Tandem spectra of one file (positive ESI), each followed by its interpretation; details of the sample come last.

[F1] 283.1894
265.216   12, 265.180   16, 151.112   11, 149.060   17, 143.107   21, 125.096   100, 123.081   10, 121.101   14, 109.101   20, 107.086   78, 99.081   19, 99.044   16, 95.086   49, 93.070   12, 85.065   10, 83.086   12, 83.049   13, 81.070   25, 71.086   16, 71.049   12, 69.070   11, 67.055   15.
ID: The ion is C16H27O4+. Estimated probability 0.99. Eluted at 3.4 min.

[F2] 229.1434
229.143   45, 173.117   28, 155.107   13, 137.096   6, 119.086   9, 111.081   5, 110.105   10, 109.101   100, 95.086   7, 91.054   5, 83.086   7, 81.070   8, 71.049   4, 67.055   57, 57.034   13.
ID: Ion C12H21O4+, likely [M+H]+ of C12H20O4; structure open. Estimated probability 0.96. Eluted at 3.5 min.

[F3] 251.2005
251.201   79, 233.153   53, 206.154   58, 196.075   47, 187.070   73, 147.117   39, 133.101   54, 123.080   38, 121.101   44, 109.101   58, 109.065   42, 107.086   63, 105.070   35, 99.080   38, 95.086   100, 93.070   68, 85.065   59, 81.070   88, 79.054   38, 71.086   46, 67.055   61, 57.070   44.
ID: The ion is C16H27O2+. Estimated probability 0.99. Eluted at 3.3 min.

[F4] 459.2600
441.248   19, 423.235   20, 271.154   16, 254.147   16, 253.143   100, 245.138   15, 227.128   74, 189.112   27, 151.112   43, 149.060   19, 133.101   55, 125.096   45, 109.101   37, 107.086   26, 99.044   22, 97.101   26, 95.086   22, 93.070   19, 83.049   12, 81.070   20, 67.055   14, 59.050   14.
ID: The ion is C23H39O9+. Estimated probability 0.96. Eluted at 3.3 min.

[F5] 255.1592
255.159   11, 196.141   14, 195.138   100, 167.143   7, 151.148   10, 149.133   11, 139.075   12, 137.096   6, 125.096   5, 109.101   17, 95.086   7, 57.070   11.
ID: The ion is C14H23O4+. Estimated probability 0.99. Eluted at 3.3 min.

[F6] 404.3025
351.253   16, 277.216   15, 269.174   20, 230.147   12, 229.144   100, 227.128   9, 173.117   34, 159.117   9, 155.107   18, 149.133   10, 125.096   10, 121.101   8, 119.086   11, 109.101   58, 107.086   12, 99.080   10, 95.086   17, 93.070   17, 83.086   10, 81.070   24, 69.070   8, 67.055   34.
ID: Ion C21H42NO6+, likely [M+NH4]+ of C21H38O6; structure open. Estimated probability 0.98. Eluted at 3.5 min.

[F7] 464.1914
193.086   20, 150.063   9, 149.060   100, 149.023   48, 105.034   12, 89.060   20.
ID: Ion C23H30NO9+, likely [M+NH4]+ of C23H26O9; structure open. Class: Benzene and substituted derivatives. Estimated probability 0.99. Eluted at 3.3 min.
Structure candidates for C23H26O9 [M+NH4]+, most likely first: 23% O=C(OCCOCCOC(=O)c1ccccc1C(=O)OCCOCCO)c1ccccc1 (in silico); 77% not listed

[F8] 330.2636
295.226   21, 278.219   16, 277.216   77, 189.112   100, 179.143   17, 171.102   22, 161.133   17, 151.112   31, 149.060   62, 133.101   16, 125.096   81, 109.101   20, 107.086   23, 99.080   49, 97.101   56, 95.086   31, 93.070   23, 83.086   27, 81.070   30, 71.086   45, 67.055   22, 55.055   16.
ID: Ion C18H36NO4+, likely [M+NH4]+ of C18H32O4; structure open. Estimated probability 0.97. Eluted at 3.6 min.

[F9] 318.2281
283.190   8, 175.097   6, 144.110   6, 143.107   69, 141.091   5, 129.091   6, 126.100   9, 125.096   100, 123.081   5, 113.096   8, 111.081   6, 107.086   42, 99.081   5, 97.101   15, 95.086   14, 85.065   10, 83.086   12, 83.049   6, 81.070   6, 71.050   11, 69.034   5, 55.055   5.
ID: Ion C16H32NO5+, likely [M+NH4]+ of C16H28O5; structure open. Estimated probability 0.99. Eluted at 3.4 min.

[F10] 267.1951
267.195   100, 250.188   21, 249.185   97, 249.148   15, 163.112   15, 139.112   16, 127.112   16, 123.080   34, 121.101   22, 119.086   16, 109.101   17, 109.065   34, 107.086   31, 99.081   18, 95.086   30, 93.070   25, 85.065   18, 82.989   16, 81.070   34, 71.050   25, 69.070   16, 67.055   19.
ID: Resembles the [M+H-H2O]+ spectrum of FA 18:3;O2 (m/z 293.2111); the precursor differs by -C2H2. That gives C16H27O3+. The scaffold is a hypothesis. Eluted at 3.5 min.

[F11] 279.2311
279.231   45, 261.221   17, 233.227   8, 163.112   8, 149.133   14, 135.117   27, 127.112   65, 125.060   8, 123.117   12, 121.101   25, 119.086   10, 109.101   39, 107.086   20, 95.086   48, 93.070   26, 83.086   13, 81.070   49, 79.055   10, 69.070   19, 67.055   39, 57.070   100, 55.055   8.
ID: The ion is C18H31O2+. Estimated probability 1.00. Eluted at 3.5 min.

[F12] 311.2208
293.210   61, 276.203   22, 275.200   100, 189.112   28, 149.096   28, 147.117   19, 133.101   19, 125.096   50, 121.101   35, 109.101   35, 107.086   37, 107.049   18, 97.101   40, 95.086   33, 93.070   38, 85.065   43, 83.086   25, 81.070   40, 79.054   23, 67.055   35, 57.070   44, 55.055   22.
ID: The ion is C18H31O4+. Class: Fatty Acyls. Estimated probability 1.00. Eluted at 3.5 min.

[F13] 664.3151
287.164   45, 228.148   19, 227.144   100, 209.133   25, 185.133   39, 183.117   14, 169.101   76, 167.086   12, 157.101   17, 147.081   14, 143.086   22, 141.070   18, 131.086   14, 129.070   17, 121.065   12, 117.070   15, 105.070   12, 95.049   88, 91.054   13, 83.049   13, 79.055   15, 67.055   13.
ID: Ion C30H50NO15+, likely [M+NH4]+ of C30H46O15; structure open. Estimated probability 0.92. Eluted at 3.4 min.

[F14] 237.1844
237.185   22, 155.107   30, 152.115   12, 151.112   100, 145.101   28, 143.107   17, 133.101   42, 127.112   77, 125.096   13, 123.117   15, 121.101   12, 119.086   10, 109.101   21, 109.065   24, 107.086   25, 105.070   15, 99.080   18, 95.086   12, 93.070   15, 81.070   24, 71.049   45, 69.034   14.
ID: The ion is C15H25O2+. Estimated probability 1.00. Eluted at 3.4 min.

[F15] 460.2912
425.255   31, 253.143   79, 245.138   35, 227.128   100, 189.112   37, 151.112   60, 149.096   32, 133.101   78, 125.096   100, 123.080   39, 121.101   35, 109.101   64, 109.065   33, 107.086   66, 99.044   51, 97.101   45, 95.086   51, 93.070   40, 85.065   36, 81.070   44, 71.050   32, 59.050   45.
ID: Ion C23H42NO8+, likely [M+NH4]+ of C23H38O8; structure open. Estimated probability 0.94. Eluted at 3.3 min.

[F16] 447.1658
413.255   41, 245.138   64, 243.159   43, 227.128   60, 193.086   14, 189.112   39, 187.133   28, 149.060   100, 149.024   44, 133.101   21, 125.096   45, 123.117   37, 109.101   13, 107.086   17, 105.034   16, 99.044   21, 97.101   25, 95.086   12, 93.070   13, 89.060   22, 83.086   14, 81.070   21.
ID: The ion is C23H27O9+. This ion alone may not settle the call. Estimated probability 0.95. Eluted at 3.3 min.

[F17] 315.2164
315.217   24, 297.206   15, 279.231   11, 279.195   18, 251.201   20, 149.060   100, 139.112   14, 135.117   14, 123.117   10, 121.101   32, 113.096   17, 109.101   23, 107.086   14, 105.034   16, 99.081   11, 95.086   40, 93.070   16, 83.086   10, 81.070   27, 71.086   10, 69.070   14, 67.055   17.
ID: Ion C17H31O5+, likely [M+H]+ of C17H30O5; structure open. Estimated probability 0.82. Eluted at 3.5 min.

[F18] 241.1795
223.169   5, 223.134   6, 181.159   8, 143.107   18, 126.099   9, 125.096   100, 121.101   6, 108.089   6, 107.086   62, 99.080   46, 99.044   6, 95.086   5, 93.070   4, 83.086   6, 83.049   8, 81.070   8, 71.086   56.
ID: Ion C14H25O3+, likely [M+H]+ of C14H24O3; structure open. Estimated probability 0.81. Eluted at 3.3 min.

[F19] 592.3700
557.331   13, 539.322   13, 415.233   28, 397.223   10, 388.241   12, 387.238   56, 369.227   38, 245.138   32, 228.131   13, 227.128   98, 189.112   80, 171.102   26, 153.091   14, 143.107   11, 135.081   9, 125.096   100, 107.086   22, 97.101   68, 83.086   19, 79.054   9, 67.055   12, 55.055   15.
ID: Ion C29H54NO11+, likely [M+NH4]+ of C29H50O11; structure open. Estimated probability 1.00. Eluted at 3.6 min.

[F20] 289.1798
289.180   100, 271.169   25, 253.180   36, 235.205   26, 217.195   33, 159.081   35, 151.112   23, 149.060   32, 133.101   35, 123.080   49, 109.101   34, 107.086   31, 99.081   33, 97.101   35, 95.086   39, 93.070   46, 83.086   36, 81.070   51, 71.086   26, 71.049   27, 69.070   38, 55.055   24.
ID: The ion is C18H25O3+. Estimated probability 1.00. Eluted at 3.5 min.

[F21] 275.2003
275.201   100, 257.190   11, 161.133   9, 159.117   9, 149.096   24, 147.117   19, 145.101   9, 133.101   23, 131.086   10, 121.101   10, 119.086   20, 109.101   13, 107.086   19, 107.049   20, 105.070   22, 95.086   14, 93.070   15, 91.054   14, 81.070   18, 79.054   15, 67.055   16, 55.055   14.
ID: The ion is C18H27O2+. Possibly formed in the source. Estimated probability 1.00. Eluted at 3.5 min.

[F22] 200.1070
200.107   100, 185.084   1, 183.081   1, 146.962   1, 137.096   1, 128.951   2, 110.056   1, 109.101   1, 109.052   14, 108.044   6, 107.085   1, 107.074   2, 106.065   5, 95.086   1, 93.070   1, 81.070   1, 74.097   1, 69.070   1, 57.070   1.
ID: Ion C13H14NO+, likely [M+H]+ of C13H13NO; structure open. Class: Benzene and substituted derivatives. Estimated probability 0.97. Eluted at 3.3 min.
Structure candidates for C13H13NO [M+H]+, most likely first: 16% p-(p-Toluidino)phenol, Cc1ccc(Nc2ccc(O)cc2)cc1; 3% 4-(2-methylanilino)phenol, Cc1ccccc1Nc1ccc(O)cc1; 81% not listed

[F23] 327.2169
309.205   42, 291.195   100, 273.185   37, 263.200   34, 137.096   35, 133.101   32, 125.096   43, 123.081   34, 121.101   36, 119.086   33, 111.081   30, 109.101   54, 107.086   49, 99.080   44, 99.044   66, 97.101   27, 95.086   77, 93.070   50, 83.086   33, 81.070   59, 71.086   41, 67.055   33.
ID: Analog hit: FA 18:2;O3 | [M+H-H2O]+ | delta +15.9949 | +O. That gives C18H31O5+. The scaffold is a hypothesis. Eluted at 3.4 min.

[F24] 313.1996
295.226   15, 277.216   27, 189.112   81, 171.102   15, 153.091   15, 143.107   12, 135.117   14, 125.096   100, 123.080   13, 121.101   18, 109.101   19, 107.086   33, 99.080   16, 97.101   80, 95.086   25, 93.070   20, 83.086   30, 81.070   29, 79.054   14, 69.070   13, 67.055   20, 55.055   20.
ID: Best ion formula, uncertain: C17H29O5+. Estimated probability 0.88. Eluted at 3.4 min.

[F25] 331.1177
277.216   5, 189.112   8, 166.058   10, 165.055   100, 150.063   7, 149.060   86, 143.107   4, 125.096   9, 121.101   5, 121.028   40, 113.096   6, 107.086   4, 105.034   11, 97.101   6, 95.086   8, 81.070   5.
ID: Ion C18H19O6+, likely [M+H]+ of C18H18O6; structure open. Class: Benzene and substituted derivatives. Estimated probability 0.98. Eluted at 3.3 min.
Structure candidates for C18H18O6 [M+H]+, most likely first: 15% O=C(OCCOCCOC(=O)c1ccc(O)cc1)c1ccccc1 (in silico); 3% O=C(OCCOCCOC(=O)c1ccccc1O)c1ccccc1 (in silico); 82% not listed

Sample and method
Source: Homo sapiens
Instrument: Q Exactive
Run details: extract: ethanol-water (9:1); method: C18 reverse phase, positive ESI, Q Exactive; material: arm skin swab; time: day 14
Tags: SEED, untargeted metabolomics, fecal
